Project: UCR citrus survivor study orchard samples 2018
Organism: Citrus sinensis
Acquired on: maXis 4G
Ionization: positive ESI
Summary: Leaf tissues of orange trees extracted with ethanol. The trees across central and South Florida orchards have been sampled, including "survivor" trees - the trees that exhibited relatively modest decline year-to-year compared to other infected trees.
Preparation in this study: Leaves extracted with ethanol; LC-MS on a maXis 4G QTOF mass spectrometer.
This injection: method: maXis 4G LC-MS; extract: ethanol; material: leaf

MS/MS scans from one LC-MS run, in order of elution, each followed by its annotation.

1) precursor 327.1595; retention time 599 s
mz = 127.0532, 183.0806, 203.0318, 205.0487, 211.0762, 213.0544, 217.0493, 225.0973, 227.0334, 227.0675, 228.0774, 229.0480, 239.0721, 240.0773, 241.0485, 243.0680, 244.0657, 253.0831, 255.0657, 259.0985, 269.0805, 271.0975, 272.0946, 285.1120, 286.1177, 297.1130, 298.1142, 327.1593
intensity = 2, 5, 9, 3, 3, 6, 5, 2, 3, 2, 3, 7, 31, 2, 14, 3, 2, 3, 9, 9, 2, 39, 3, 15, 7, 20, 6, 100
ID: Likely formula C20H22O4 ([M+H]+, ion C20H23O4+).
Candidates for C20H22O4 [M+H]+, with the chance of each: Dentatin, C=CC(C)(C)c1c2c(c(OC)c3ccc(=O)oc13)C=CC(C)(C)O2, p=0.29 | C=CC(C)(C)c1c(OC)c2c(c3ccc(=O)oc13)OC(C)(C)C=C2, p=0.17 | not listed, p=0.54

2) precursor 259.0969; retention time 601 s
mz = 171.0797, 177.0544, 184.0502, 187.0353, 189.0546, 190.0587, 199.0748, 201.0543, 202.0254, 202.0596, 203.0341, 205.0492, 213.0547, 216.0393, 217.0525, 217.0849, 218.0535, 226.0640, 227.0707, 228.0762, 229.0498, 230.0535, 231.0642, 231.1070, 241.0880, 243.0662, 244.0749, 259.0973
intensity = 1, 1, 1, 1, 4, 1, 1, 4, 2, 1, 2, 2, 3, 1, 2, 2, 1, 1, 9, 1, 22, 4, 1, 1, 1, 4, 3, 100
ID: The ion is C15H15O4+. Likely class: Coumarins and derivatives.

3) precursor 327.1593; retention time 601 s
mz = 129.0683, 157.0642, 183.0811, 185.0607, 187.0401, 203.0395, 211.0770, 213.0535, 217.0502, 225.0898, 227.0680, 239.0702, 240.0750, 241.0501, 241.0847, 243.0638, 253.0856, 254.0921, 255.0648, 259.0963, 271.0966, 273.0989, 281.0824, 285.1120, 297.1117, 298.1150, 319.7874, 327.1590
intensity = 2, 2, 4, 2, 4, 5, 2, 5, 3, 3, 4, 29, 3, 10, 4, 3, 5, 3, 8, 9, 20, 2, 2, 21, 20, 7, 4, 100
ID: Likely formula C20H22O4 ([M+H]+, ion C20H23O4+).
Candidates for C20H22O4 [M+H]+, with the chance of each: Dentatin, C=CC(C)(C)c1c2c(c(OC)c3ccc(=O)oc13)C=CC(C)(C)O2, p=0.29 | C=CC(C)(C)c1c(OC)c2c(c3ccc(=O)oc13)OC(C)(C)C=C2, p=0.17 | not listed, p=0.54

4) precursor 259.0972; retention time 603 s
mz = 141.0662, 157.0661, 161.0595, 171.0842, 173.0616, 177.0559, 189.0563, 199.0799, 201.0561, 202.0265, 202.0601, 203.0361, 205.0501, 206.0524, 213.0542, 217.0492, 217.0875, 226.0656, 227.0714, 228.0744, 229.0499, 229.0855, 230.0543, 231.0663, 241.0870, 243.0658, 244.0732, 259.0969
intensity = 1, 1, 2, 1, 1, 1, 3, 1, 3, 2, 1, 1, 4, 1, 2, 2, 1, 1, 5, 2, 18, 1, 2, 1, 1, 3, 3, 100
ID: Likely formula C15H14O4 ([M+H]+, ion C15H15O4+). Likely class: Coumarins and derivatives.
Candidates for C15H14O4 [M+H]+, with the chance of each: Xanthoxyletin, COc1c2c(cc3oc(=O)ccc13)OC(C)(C)C=C2, p=0.24 | 5-Methoxyseselin, COc1cc2c(c3oc(=O)ccc13)C=CC(C)(C)O2, p=0.07 | not listed, p=0.69

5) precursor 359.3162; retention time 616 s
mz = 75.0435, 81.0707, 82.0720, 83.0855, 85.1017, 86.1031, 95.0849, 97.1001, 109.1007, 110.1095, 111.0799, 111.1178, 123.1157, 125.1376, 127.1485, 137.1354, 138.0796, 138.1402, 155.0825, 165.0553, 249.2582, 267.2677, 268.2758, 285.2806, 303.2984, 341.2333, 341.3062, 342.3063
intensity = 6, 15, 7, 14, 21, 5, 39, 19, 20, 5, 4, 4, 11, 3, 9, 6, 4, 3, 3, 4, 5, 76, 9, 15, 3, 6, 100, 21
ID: C21H42O4, [M+H]+: MG 18:0 or an isomer (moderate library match). Class: monoacylglycerol.

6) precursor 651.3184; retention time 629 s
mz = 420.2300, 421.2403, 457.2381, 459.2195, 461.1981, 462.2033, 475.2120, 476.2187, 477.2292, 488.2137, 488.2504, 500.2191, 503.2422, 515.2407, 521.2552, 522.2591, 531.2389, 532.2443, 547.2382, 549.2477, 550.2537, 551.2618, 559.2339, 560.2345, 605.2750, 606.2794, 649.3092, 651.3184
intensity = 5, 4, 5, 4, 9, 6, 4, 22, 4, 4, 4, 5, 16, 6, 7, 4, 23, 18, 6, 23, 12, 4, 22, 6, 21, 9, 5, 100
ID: Likely formula C38H42N4O6 ([M+H]+, ion C38H43N4O6+). Likely class: Tetrapyrroles and derivatives.

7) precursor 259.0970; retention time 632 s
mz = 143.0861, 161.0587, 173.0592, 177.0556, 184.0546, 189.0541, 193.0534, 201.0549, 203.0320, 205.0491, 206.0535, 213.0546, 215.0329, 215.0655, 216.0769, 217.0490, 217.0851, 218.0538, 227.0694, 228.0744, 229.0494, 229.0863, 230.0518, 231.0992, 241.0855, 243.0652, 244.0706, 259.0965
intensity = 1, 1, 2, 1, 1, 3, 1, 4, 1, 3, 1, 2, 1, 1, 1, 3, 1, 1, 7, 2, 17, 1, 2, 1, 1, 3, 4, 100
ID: The ion is C15H15O4+. Likely class: Coumarins and derivatives.

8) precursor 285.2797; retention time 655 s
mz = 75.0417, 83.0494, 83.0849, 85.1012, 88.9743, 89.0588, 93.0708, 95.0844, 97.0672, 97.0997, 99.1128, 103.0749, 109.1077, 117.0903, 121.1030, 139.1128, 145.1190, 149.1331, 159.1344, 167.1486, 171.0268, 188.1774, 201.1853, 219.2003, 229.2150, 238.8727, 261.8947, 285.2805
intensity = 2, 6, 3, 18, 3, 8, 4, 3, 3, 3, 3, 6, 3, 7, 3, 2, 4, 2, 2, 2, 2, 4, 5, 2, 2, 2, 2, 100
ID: The ion is C18H37O2+. Likely class: Fatty Acyls.

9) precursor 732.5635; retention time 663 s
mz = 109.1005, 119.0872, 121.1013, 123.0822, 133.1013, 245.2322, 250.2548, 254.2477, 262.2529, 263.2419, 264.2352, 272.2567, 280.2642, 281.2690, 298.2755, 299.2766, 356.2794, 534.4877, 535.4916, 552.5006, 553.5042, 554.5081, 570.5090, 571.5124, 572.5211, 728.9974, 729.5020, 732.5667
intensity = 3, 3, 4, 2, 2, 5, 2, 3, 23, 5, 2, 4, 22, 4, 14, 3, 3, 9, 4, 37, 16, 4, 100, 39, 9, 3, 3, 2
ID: Likely formula C40H77NO10 ([M+H]+, ion C40H78NO10+). Likely class: Sphingolipids.

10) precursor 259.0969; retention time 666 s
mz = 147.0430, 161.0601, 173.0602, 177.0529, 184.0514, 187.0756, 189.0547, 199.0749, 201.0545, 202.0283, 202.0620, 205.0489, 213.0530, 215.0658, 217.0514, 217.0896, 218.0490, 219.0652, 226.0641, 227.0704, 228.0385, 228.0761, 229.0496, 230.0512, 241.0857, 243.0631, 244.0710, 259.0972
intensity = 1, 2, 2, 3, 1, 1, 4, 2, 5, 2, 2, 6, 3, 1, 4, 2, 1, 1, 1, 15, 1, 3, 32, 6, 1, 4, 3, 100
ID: The ion is C15H15O4+. Likely class: Coumarins and derivatives.

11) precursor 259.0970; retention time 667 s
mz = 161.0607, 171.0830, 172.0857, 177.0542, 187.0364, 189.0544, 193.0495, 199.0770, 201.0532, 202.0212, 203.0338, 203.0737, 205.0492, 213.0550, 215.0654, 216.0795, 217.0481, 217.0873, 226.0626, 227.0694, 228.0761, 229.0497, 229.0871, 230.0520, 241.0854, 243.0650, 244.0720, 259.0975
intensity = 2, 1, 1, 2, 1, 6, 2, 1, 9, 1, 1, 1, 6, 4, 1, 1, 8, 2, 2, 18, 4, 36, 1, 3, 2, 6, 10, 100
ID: The ion is C15H15O4+. Likely class: Coumarins and derivatives.

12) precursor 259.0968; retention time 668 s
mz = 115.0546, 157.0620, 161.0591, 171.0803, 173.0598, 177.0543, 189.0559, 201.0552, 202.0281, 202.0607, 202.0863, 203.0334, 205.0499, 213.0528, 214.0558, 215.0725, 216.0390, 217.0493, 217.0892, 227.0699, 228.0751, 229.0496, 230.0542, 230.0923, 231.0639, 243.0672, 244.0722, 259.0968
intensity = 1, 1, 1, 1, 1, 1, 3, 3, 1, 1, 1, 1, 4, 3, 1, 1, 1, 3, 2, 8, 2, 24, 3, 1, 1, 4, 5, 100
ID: The ion is C15H15O4+. Likely class: Coumarins and derivatives.

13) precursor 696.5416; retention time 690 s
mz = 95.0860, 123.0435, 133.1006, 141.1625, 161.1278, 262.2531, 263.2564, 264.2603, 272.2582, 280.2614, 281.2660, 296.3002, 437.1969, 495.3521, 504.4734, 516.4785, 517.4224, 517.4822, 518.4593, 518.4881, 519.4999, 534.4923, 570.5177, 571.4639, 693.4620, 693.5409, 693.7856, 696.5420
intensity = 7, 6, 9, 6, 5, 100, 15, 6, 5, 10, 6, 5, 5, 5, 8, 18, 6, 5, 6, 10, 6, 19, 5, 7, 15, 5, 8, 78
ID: The ion is C40H74NO8+. Likely class: Sphingolipids.

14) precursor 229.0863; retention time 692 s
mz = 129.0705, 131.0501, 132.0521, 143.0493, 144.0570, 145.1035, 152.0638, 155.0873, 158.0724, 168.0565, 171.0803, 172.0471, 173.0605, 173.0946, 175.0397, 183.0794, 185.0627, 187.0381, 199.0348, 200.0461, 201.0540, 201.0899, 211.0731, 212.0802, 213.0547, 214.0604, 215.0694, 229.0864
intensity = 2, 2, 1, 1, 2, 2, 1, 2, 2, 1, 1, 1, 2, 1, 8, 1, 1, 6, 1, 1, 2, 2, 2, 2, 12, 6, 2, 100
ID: Likely formula C14H12O3 ([M+H]+, ion C14H13O3+).
Candidates for C14H12O3 [M+H]+, with the chance of each: Seselin, CC1(C)C=Cc2c(ccc3ccc(=O)oc23)O1, p=0.18 | Xanthyletin, CC1(C)C=Cc2cc3ccc(=O)oc3cc2O1, p=0.11 | not listed, p=0.71

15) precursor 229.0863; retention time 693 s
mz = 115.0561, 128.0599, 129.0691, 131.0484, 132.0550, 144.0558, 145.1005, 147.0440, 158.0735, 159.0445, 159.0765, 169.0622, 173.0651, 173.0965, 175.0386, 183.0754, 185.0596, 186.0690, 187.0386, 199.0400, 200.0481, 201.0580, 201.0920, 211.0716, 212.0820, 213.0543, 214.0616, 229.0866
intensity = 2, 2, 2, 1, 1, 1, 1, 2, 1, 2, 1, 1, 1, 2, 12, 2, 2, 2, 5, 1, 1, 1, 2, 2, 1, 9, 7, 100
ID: Likely formula C14H12O3 ([M+H]+, ion C14H13O3+).
Candidates for C14H12O3 [M+H]+, with the chance of each: Seselin, CC1(C)C=Cc2c(ccc3ccc(=O)oc23)O1, p=0.19 | Xanthyletin, CC1(C)C=Cc2cc3ccc(=O)oc3cc2O1, p=0.11 | not listed, p=0.70

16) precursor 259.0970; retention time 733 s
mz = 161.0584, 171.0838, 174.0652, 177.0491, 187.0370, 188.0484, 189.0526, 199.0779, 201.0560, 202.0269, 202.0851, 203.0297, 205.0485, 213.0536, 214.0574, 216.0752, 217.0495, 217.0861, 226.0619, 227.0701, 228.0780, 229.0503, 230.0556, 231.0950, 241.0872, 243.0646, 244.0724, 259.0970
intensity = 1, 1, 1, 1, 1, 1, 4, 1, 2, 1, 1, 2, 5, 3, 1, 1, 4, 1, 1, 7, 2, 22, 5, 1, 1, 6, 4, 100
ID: Likely formula C15H14O4 ([M+H]+, ion C15H15O4+). Likely class: Coumarins and derivatives.
Candidates for C15H14O4 [M+H]+, with the chance of each: Xanthoxyletin, COc1c2c(cc3oc(=O)ccc13)OC(C)(C)C=C2, p=0.24 | 5-Methoxyseselin, COc1cc2c(c3oc(=O)ccc13)C=CC(C)(C)O2, p=0.07 | not listed, p=0.69

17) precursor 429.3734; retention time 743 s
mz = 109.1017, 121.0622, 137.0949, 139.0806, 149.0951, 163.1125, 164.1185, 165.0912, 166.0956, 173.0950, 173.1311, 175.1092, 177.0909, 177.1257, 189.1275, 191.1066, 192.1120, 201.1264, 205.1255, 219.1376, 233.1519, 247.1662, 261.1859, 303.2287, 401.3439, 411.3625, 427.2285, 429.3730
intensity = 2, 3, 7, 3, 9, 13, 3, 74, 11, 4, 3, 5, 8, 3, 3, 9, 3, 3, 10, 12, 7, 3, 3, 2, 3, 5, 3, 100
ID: The ion is C29H49O2+. Likely class: Prenol lipids.
Candidates for C29H48O2 [M+H]+, with the chance of each: Cc1c(C)c2c(c(C)c1O)CCC(C)(C=CCC(C)CCCC(C)CCCC(C)C)O2, p=0.26 | not listed, p=0.74

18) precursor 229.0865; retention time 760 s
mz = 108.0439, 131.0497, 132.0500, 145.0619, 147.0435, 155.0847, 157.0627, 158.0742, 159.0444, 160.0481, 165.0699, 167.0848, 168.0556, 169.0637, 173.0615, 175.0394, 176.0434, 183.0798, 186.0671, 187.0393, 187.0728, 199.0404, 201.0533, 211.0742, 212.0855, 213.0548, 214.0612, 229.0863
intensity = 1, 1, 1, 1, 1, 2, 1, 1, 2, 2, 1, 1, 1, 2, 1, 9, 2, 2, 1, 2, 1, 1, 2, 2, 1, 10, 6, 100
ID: Likely formula C14H12O3 ([M+H]+, ion C14H13O3+).
Candidates for C14H12O3 [M+H]+, with the chance of each: Seselin, CC1(C)C=Cc2c(ccc3ccc(=O)oc23)O1, p=0.19 | Xanthyletin, CC1(C)C=Cc2cc3ccc(=O)oc3cc2O1, p=0.11 | not listed, p=0.70

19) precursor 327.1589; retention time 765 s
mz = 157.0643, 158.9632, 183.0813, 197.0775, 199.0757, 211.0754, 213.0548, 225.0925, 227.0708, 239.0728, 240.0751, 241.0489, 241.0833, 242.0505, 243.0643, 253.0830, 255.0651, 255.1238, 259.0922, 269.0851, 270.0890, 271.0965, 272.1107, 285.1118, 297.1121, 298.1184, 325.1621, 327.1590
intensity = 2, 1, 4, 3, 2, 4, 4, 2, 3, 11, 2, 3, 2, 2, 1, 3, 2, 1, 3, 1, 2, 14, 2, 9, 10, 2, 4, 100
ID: Likely formula C20H22O4 ([M+H]+, ion C20H23O4+).
Candidates for C20H22O4 [M+H]+, with the chance of each: Dentatin, C=CC(C)(C)c1c2c(c(OC)c3ccc(=O)oc13)C=CC(C)(C)O2, p=0.29 | C=CC(C)(C)c1c(OC)c2c(c3ccc(=O)oc13)OC(C)(C)C=C2, p=0.17 | not listed, p=0.54

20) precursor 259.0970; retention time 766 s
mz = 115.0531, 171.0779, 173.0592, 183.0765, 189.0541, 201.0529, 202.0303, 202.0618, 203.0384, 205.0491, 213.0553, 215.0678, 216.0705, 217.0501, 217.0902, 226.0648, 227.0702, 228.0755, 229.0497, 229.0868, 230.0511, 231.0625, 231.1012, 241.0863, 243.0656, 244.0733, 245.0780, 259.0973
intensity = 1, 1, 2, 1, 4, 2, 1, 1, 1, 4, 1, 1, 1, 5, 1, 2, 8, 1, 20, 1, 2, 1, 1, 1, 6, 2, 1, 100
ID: The ion is C15H15O4+. Likely class: Coumarins and derivatives.

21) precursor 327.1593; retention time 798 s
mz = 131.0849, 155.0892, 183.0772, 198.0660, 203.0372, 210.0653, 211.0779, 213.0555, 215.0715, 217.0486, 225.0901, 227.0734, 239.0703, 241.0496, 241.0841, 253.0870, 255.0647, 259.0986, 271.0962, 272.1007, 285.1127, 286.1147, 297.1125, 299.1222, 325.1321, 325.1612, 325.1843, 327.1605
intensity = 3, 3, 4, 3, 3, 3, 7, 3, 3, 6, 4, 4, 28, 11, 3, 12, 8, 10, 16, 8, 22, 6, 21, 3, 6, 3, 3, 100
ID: Likely formula C20H22O4 ([M+H]+, ion C20H23O4+).
Candidates for C20H22O4 [M+H]+, with the chance of each: Dentatin, C=CC(C)(C)c1c2c(c(OC)c3ccc(=O)oc13)C=CC(C)(C)O2, p=0.29 | C=CC(C)(C)c1c(OC)c2c(c3ccc(=O)oc13)OC(C)(C)C=C2, p=0.17 | not listed, p=0.54

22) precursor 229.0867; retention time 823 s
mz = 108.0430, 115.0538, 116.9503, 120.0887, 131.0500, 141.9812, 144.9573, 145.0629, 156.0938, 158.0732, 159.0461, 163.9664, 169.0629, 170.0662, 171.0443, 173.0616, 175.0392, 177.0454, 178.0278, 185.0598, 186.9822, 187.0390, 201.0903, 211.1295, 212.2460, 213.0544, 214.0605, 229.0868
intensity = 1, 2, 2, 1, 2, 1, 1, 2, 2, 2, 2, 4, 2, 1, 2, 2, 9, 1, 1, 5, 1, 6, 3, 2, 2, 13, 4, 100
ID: The ion is C14H13O3+.
Candidates, with the chance of each: Seselin, CC1(C)C=Cc2c(ccc3ccc(=O)oc23)O1 as [M+H]+, p=0.24 | Marmesin, CC(C)(O)C1Cc2cc3ccc(=O)oc3cc2O1 as [M+H-H2O]+, p=0.10 | angenomalin, C=C(C)C1Cc2c(ccc3ccc(=O)oc23)O1 as [M+H]+, p=0.06 | 2-prop-1-en-2-yl-2,3-dihydrofuro[2,3-g]chromen-6-one, C=C(C)C1Cc2cc3oc(=O)ccc3cc2O1 as [M+H]+, p=0.06 | not listed, p=0.54
